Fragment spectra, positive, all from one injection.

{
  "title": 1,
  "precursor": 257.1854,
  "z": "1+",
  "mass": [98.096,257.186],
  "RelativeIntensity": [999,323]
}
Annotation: C13H25N2O3+; most likely C13H24N2O3 as [M+H]+. No structure assigned. Confidence 0.96. Retention time: 1.8 min.
Peak assignments: 98.096 C6H12N+ loss of C7H13NO3 | 257.186 precursor

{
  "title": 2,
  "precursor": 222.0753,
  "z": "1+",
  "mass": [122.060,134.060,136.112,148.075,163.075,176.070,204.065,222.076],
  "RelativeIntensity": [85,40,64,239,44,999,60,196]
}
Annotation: C11H12NO4+; most likely C11H11NO4 as [M+H]+. No structure assigned. Confidence 0.96. Retention time: 1.9 min.
Peak assignments: 122.060 C7H8NO+ loss of C4H4O3 | 134.060 C8H8NO+ loss of C3H4O3 | 148.075 C9H10NO+ loss of C2H2O3 | 163.075 C10H11O2+ loss of CHNO2 | 176.070 C10H10NO2+ loss of CH2O2 | 204.065 C11H10NO3+ loss of H2O | 222.076 precursor

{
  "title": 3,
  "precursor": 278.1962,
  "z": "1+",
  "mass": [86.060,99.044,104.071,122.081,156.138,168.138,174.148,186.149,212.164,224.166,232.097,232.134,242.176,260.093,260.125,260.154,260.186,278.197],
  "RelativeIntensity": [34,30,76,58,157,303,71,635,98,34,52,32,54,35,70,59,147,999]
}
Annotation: C13H28NO5+; most likely C13H27NO5 as [M+H]+. No structure assigned. Confidence 0.99. Retention time: 2.0 min.
Possible structures for C13H27NO5 [M+H]+ (probability): O=C(O)CCCCCCCCNCC(O)C(O)CO (in silico) (10%) | O=C(O)CCCCCCCCNC(CO)(CO)CO (in silico) (8%) | not listed (82%)
Peak assignments: 86.060 C4H8NO+ loss of C9H20O4 | 99.044 C5H7O2+ loss of C8H21NO3 | 104.071 C4H10NO2+ loss of C9H18O3 | 122.081 C4H12NO3+ loss of C9H16O2 | 156.138 C9H18NO+ loss of C4H10O4 | 168.138 C10H18NO+ loss of C3H10O4 | 174.148 C9H20NO2+ loss of C4H8O3 | 186.149 C10H20NO2+ loss of C3H8O3 | 212.164 C12H22NO2+ loss of CH6O3 | 260.186 C13H26NO4+ loss of H2O | 278.197 precursor

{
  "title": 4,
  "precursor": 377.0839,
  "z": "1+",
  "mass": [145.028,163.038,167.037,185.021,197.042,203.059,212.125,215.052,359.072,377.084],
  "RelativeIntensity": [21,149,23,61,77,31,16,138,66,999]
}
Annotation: [M+Na]+, C16H18O9, OC1(C(=O)O)CC(O)C(O)C(OC(=O)C=Cc2ccc(O)c(O)c2)C1, Chlorogenic Acid [level 2]. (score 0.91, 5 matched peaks). Retention time: 2.0 min.
Peak assignments: 163.038 C9H7O3+ caffeoyl acylium | 185.021 C9H6NaO3+ loss of C7H12O6 | 197.042 C7H10NaO5+ loss of C9H8O4 | 215.052 C7H12NaO6+ loss of C9H6O3 | 377.084 precursor

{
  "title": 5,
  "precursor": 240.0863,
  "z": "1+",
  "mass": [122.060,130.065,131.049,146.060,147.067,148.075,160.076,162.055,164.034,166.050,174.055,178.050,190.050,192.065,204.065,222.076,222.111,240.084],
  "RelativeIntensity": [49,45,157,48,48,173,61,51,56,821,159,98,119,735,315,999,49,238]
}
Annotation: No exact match. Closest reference: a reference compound, CC(Nc1cc(C(=O)O)ccc1O)C(O)O ([M+H]+ 228.0866), shifted by +12.0000 (+C). That gives C11H13NO5 ([M+H]+). The formula is firmer than the structure. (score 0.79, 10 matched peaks). Retention time: 2.1 min.
Peak assignments: 122.060 C7H8NO+ loss of C4H6O4 | 130.065 C9H8N+ loss of C2H6O5 | 146.060 C9H8NO+ loss of C2H6O4 | 148.075 C9H10NO+ loss of C2H4O4 | 160.076 C10H10NO+ loss of CH4O4 | 162.055 C9H8NO2+ loss of C2H6O3 | 164.034 C8H6NO3+ loss of C3H8O2 | 166.050 C8H8NO3+ loss of C3H6O2 | 174.055 C10H8NO2+ loss of CH6O3 | 178.050 C9H8NO3+ loss of C2H6O2 | 192.065 C10H10NO3+ loss of CH4O2 | 204.065 C11H10NO3+ loss of 2 H2O | 222.076 C11H12NO4+ loss of H2O | 240.084 precursor

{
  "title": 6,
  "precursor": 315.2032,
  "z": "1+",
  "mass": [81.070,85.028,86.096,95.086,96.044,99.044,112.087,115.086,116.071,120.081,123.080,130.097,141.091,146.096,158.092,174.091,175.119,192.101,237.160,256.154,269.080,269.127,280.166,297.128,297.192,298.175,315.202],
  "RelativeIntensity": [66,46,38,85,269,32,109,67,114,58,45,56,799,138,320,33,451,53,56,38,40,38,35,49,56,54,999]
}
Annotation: C14H27N4O4+; most likely C14H26N4O4 as [M+H]+. No structure assigned. Confidence 0.74. Retention time: 2.3 min.
Peak assignments: 81.070 C6H9+ | 85.028 C4H5O2+ | 86.096 C5H12N+ | 95.086 C7H11+ | 96.044 C5H6NO+ | 99.044 C5H7O2+ | 112.087 C5H10N3+ | 115.086 C5H11N2O+ | 116.071 C5H10NO2+ loss of C9H17N3O2 | 120.081 C8H10N+ loss of C6H17N3O4 | 123.080 C8H11O+ loss of C6H16N4O3 | 130.097 C5H12N3O+ loss of C9H15NO3 | 141.091 C8H13O2+ loss of C6H14N4O2 | 146.096 C10H12N+ loss of C4H15N3O4 | 158.092 C6H12N3O2+ loss of C8H15NO2 | 174.091 C11H12NO+ loss of C3H15N3O3 | 175.119 C6H15N4O2+ loss of C8H12O2 | 192.101 C11H14NO2+ loss of C3H13N3O2 | 237.160 C13H21N2O2+ loss of CH6N2O2 | 256.154 C13H22NO4+ loss of CH5N3 | 280.166 C14H22N3O3+ loss of H2O + NH3 | 297.192 C14H25N4O3+ loss of H2O | 298.175 C14H24N3O4+ loss of NH3 | 315.202 precursor

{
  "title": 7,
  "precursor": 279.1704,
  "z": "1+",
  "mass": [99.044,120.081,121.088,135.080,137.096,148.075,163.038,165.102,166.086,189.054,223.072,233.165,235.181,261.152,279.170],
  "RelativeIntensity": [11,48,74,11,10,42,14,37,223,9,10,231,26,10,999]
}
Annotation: C15H23N2O3+; most likely C15H22N2O3 as [M+H]+. No structure assigned. Confidence 0.82. Retention time: 2.3 min.
Peak assignments: 99.044 C5H7O2+ loss of C10H16N2O | 120.081 C8H10N+ loss of C7H13NO3 | 121.088 C8H11N+• | 137.096 C9H13O+ loss of C6H10N2O2 | 148.075 C9H10NO+ loss of C6H13NO2 | 163.038 C9H7O3+ loss of C6H16N2 | 165.102 C9H13N2O+ loss of C6H10O2 | 166.086 C9H12NO2+ loss of C6H11NO | 233.165 C14H21N2O+ loss of CH2O2 | 235.181 C14H23N2O+ loss of CO2 | 279.170 precursor

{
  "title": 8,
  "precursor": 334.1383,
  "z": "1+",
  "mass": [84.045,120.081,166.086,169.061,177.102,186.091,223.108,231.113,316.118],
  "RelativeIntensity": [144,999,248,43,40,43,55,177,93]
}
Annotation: Ion formula C16H20N3O5+; adduct and structure open. Confidence 0.99. Retention time: 2.4 min.
Peak assignments: 84.045 C4H6NO+ | 120.081 C8H10N+ | 166.086 C9H12NO2+ loss of C7H8N2O3 | 169.061 C7H9N2O3+ loss of C9H11NO2 | 177.102 C10H13N2O+ loss of C6H7NO4 | 186.091 C12H12NO+ loss of C4H8N2O4 | 223.108 C11H15N2O3+ loss of C5H5NO2 | 231.113 C13H15N2O2+ loss of C3H5NO3

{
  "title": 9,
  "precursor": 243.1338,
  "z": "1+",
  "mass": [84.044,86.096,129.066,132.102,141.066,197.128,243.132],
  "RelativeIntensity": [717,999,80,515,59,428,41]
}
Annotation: C11H19N2O4+; most likely C11H18N2O4 as [M+H]+. No structure assigned. Class: Carboxylic acids and derivatives. Confidence 0.90. Retention time: 2.5 min.
Possible structures for C11H18N2O4 [M+H]+ (probability): Pyroglutamylleucine, CC(C)CC(NC(=O)C1CCC(=O)N1)C(=O)O (13%) | CC(C)CC1NC(=O)C(CCC(=O)O)NC1=O (3%) | not listed (84%)
Peak assignments: 84.044 C4H6NO+ loss of C7H13NO3 | 86.096 C5H12N+ loss of C6H7NO4 | 129.066 C5H9N2O2+ loss of C6H10O2 | 132.102 C6H14NO2+ loss of C5H5NO2 | 141.066 C6H9N2O2+ loss of C5H10O2 | 197.128 C10H17N2O2+ loss of CH2O2 | 243.132 precursor

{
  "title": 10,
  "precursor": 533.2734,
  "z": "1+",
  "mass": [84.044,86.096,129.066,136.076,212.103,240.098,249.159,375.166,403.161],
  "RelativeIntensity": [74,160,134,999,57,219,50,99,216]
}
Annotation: C25H37N6O7+; most likely C25H36N6O7 as [M+H]+. No structure assigned. Confidence 0.99. Retention time: 2.5 min.
Peak assignments: 84.044 C4H6NO+ | 86.096 C5H12N+ | 129.066 C5H9N2O2+ | 136.076 C8H10NO+ | 212.103 C9H14N3O3+ | 240.098 C10H14N3O4+ | 249.159 C14H21N2O2+ | 375.166 C18H23N4O5+ loss of C7H14N2O2 | 403.161 C19H23N4O6+ loss of C6H14N2O

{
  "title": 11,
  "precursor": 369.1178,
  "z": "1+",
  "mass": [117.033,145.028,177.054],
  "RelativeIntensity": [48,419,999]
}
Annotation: Ion formula C17H21O9+; adduct and structure open. Confidence 1.00. Retention time: 2.6 min.
Peak assignments: 117.033 C8H5O+ | 145.028 C9H5O2+ | 177.054 C10H9O3+ loss of C7H12O6

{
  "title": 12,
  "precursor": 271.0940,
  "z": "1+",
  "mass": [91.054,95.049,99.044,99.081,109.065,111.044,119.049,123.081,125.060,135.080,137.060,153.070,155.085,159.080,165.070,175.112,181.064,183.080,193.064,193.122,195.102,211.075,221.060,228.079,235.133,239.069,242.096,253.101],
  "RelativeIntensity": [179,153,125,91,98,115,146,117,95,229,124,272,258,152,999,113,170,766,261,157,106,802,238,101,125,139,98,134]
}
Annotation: Ion formula C14H16NaO4+; adduct and structure open. This ion alone may not settle the call. Confidence 0.91. Retention time: 2.6 min.
Peak assignments: 91.054 C7H7+ loss of C7H9NaO4 | 95.049 C6H7O+ loss of C8H9NaO3 | 99.044 C5H7O2+ loss of C9H9NaO2 | 99.081 C6H11O+ loss of C8H5NaO3 | 109.065 C7H9O+ loss of C7H7NaO3 | 111.044 C6H7O2+ loss of C8H9NaO2 | 119.049 C8H7O+ loss of C6H9NaO3 | 123.081 C8H11O+ loss of C6H5NaO3 | 125.060 C7H9O2+ loss of C7H7NaO2 | 137.060 C8H9O2+ loss of C6H7NaO2 | 153.070 C12H9+ loss of C2H7NaO4 | 155.085 C12H11+ loss of C2H5NaO4 | 159.080 C11H11O+ loss of C3H5NaO3 | 165.070 C13H9+ loss of CH7NaO4 | 175.112 C12H15O+ loss of C2HNaO3 | 181.064 C13H9O+ loss of CH7NaO3 | 183.080 C13H11O+ loss of CH5NaO3 | 193.064 C14H9O+ loss of H7NaO3 | 195.102 C11H15O3+ loss of C3HNaO | 211.075 C14H11O2+ loss of H5NaO2 | 239.069 C13H12NaO3+ loss of CH4O

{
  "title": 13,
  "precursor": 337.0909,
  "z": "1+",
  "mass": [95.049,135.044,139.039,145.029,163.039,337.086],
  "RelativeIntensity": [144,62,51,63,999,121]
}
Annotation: C16H17O8+; most likely C16H16O8 as [M+H]+. No structure assigned. Class: Cinnamic acids and derivatives. Confidence 0.77. Retention time: 2.6 min.
Possible structures for C16H16O8 [M+H]+ (probability): Dactylifric acid, O=C(C=Cc1ccc(O)c(O)c1)OC1C=C(C(=O)O)CC(O)C1O (14%) | 3-Caffeoylquinic acid lactone, O=C(C=Cc1ccc(O)c(O)c1)OC1CC2(O)CC(OC2=O)C1O (9%) | 4-o-caffeoylshikimic acid, O=C(C=Cc1ccc(O)c(O)c1)OC1C(O)C=C(C(=O)O)CC1O (7%) | O=C(C=Cc1ccc(O)c(O)c1)OC12CC(O)C(O)C(C1)OC2=O (5%) | not listed (65%)
Peak assignments: 95.049 C6H7O+ | 135.044 C8H7O2+ | 139.039 C7H7O3+ loss of C9H10O5 | 145.029 C9H5O2+ loss of C7H12O6 | 163.039 C9H7O3+ loss of C7H10O5

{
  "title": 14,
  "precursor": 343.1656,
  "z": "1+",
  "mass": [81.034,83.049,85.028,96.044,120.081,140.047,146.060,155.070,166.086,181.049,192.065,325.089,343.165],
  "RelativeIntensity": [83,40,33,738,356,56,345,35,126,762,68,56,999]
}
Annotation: Level 4: C19H22N2O4 | [M+H]+. Retention time: 2.7 min.
Peak assignments: 81.034 C5H5O+ | 83.049 C5H7O+ | 85.028 C4H5O2+ | 96.044 C5H6NO+ | 120.081 C8H10N+ | 146.060 C9H8NO+ loss of C10H15NO3 | 155.070 C8H11O3+ loss of C11H12N2O | 166.086 C9H12NO2+ loss of C10H11NO2 | 181.049 C9H9O4+ loss of C10H14N2 | 192.065 C10H10NO3+ loss of C9H13NO | 343.165 precursor

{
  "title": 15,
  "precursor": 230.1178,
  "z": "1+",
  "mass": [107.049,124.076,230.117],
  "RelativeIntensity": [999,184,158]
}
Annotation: Ion formula C14H16NO2+; adduct and structure open. Confidence 1.00. Retention time: 2.7 min.
Peak assignments: 107.049 C7H7O+ loss of C7H9NO | 124.076 C7H10NO+ loss of C7H6O | 230.117 precursor

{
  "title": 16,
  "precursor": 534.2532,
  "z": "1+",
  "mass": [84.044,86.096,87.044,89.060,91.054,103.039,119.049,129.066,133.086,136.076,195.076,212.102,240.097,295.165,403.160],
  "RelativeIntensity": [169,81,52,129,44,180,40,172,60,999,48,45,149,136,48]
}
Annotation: C25H36N5O8+; most likely C25H35N5O8 as [M+H]+. No structure assigned. Confidence 0.97. Retention time: 2.8 min.
Possible structures for C25H35N5O8 [M+H]+ (probability): CC(C)CC(NC(=O)C(Cc1ccc(O)cc1)NC(=O)C(CCC(N)=O)NC(=O)C1CCC(=O)N1)C(=O)O (in silico) (10%) | CCC(C)C(NC(=O)C(Cc1ccc(O)cc1)NC(=O)C(CCC(N)=O)NC(=O)C1CCC(=O)N1)C(=O)O (in silico) (3%) | not listed (87%)
Peak assignments: 84.044 C4H6NO+ | 86.096 C5H12N+ | 87.044 C4H7O2+ | 89.060 C4H9O2+ | 91.054 C7H7+ | 103.039 C4H7O3+ | 119.049 C8H7O+ | 129.066 C5H9N2O2+ | 133.086 C6H13O3+ | 136.076 C8H10NO+ | 195.076 C9H11N2O3+ | 212.102 C9H14N3O3+ | 240.097 C10H14N3O4+ | 295.165 C15H23N2O4+ | 403.160 C19H23N4O6+ loss of C6H13NO2

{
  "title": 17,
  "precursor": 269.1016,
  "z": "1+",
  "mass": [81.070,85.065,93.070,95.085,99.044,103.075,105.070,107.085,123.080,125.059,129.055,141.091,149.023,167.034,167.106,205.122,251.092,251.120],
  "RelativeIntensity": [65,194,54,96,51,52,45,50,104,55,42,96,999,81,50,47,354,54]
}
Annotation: C13H17O6+; most likely C13H16O6 as [M+H]+. No structure assigned. Confidence 0.98. Retention time: 2.8 min.
Possible structures for C13H16O6 [M+H]+ (probability): CC(CO)(CO)COC(=O)c1ccccc1C(=O)O (9%) | CC(CO)(CO)COC(=O)c1ccc(C(=O)O)cc1 (in silico) (7%) | not listed (84%)
Peak assignments: 81.070 C6H9+ loss of C7H8O6 | 85.065 C5H9O+ loss of C8H8O5 | 93.070 C7H9+ loss of C6H8O6 | 95.085 C7H11+ loss of C6H6O6 | 99.044 C5H7O2+ loss of C8H10O4 | 103.075 C5H11O2+ loss of C8H6O4 | 105.070 C8H9+ loss of C5H8O6 | 107.085 C8H11+ loss of C5H6O6 | 123.080 C8H11O+ loss of C5H6O5 | 125.059 C7H9O2+ loss of C6H8O4 | 129.055 C6H9O3+ loss of C7H8O3 | 141.091 C8H13O2+ loss of C5H4O4 | 149.023 C8H5O3+ loss of C5H12O3 | 167.034 C8H7O4+ loss of C5H10O2 | 167.106 C10H15O2+ loss of C3H2O4 | 251.092 C13H15O5+ loss of H2O

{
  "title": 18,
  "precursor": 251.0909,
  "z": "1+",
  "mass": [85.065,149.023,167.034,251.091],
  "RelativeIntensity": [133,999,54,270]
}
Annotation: Ion formula C13H15O5+; adduct and structure open. Confidence 0.99. Retention time: 2.8 min.
Peak assignments: 85.065 C5H9O+ loss of C8H6O4 | 149.023 C8H5O3+ loss of C5H10O2 | 167.034 C8H7O4+ loss of C5H8O | 251.091 precursor

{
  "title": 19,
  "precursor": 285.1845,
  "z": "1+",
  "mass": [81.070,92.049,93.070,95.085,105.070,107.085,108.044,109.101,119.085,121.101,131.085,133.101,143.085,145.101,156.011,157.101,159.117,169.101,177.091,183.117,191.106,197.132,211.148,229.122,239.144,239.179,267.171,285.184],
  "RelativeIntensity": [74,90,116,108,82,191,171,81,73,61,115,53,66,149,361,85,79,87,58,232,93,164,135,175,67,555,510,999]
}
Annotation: Ion formula C19H25O2+; adduct and structure open. Confidence 1.00. Retention time: 2.8 min.
Peak assignments: 81.070 C6H9+ | 93.070 C7H9+ loss of C12H16O2 | 95.085 C7H11+ loss of C12H14O2 | 105.070 C8H9+ loss of C11H16O2 | 107.085 C8H11+ loss of C11H14O2 | 109.101 C8H13+ loss of C11H12O2 | 119.085 C9H11+ loss of C10H14O2 | 121.101 C9H13+ loss of C10H12O2 | 131.085 C10H11+ loss of C9H14O2 | 133.101 C10H13+ loss of C9H12O2 | 143.085 C11H11+ loss of C8H14O2 | 145.101 C11H13+ loss of C8H12O2 | 157.101 C12H13+ loss of C7H12O2 | 159.117 C12H15+ loss of C7H10O2 | 169.101 C13H13+ loss of C6H12O2 | 177.091 C11H13O2+ loss of C8H12 | 183.117 C14H15+ loss of C5H10O2 | 191.106 C12H15O2+ loss of C7H10 | 197.132 C15H17+ loss of C4H8O2 | 211.148 C16H19+ loss of C3H6O2 | 229.122 C15H17O2+ loss of C4H8 | 239.179 C18H23+ loss of CH2O2 | 285.184 precursor

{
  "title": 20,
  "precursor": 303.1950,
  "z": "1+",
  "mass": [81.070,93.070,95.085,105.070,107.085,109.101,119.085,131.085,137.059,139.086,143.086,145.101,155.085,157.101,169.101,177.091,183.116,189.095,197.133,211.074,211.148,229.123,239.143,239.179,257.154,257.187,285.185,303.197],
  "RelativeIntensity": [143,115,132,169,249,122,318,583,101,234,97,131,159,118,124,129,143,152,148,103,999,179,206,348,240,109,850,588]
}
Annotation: Ion formula C19H27O3+; adduct and structure open. Confidence 1.00. Retention time: 2.8 min.
Peak assignments: 81.070 C6H9+ | 93.070 C7H9+ | 95.085 C7H11+ | 105.070 C8H9+ loss of C11H18O3 | 107.085 C8H11+ loss of C11H16O3 | 109.101 C8H13+ loss of C11H14O3 | 119.085 C9H11+ loss of C10H16O3 | 131.085 C10H11+ loss of C9H16O3 | 137.059 C8H9O2+ loss of C11H18O | 143.086 C11H11+ loss of C8H16O3 | 145.101 C11H13+ loss of C8H14O3 | 155.085 C12H11+ loss of C7H16O3 | 157.101 C12H13+ loss of C7H14O3 | 169.101 C13H13+ loss of C6H14O3 | 177.091 C11H13O2+ loss of C8H14O | 183.116 C14H15+ loss of C5H12O3 | 197.133 C15H17+ loss of C4H10O3 | 211.148 C16H19+ loss of C3H8O3 | 229.123 C15H17O2+ loss of C4H10O | 239.143 C17H19O+ loss of C2H8O2 | 239.179 C18H23+ loss of CH2O2 + H2O | 257.154 C17H21O2+ loss of C2H6O | 285.185 C19H25O2+ loss of H2O | 303.197 precursor

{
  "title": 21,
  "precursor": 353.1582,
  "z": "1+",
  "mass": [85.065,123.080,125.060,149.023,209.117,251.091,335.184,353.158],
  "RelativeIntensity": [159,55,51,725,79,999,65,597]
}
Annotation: Ion formula C18H25O7+; adduct and structure open. Class: Benzene and substituted derivatives. Confidence 0.97. Retention time: 3.1 min.
Peak assignments: 85.065 C5H9O+ | 123.080 C8H11O+ | 125.060 C7H9O2+ | 149.023 C8H5O3+ | 209.117 C12H17O3+ loss of C6H8O4 | 251.091 C13H15O5+ loss of C5H10O2 | 353.158 precursor

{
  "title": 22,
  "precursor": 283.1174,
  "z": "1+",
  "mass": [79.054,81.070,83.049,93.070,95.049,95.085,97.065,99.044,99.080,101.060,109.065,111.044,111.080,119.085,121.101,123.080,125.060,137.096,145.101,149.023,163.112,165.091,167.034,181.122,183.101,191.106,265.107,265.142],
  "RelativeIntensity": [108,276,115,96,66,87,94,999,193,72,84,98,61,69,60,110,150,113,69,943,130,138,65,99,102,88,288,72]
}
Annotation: Ion formula C14H19O6+; adduct and structure open. Confidence 0.96. Retention time: 3.1 min.
Peak assignments: 79.054 C6H7+ | 81.070 C6H9+ | 83.049 C5H7O+ | 93.070 C7H9+ loss of C7H10O6 | 95.049 C6H7O+ loss of C8H12O5 | 95.085 C7H11+ loss of C7H8O6 | 97.065 C6H9O+ loss of C8H10O5 | 99.044 C5H7O2+ loss of C9H12O4 | 99.080 C6H11O+ loss of C8H8O5 | 101.060 C5H9O2+ loss of C9H10O4 | 109.065 C7H9O+ loss of C7H10O5 | 111.044 C6H7O2+ loss of C8H12O4 | 111.080 C7H11O+ loss of C7H8O5 | 119.085 C9H11+ loss of C5H8O6 | 121.101 C9H13+ loss of C5H6O6 | 123.080 C8H11O+ loss of C6H8O5 | 125.060 C7H9O2+ loss of C7H10O4 | 137.096 C9H13O+ loss of C5H6O5 | 145.101 C11H13+ loss of C3H6O6 | 149.023 C8H5O3+ loss of C6H14O3 | 163.112 C11H15O+ loss of C3H4O5 | 165.091 C10H13O2+ loss of C4H6O4 | 167.034 C8H7O4+ loss of C6H12O2 | 181.122 C11H17O2+ loss of C3H2O4 | 183.101 C10H15O3+ loss of C4H4O3 | 191.106 C12H15O2+ loss of C2H4O4 | 265.107 C14H17O5+ loss of H2O

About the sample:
Study organism: Homo sapiens
Instrument: Q Exactive
Run details: material: surface swab; extract: ethanol; setting: house
Title: Homechem LCMS data
Accession: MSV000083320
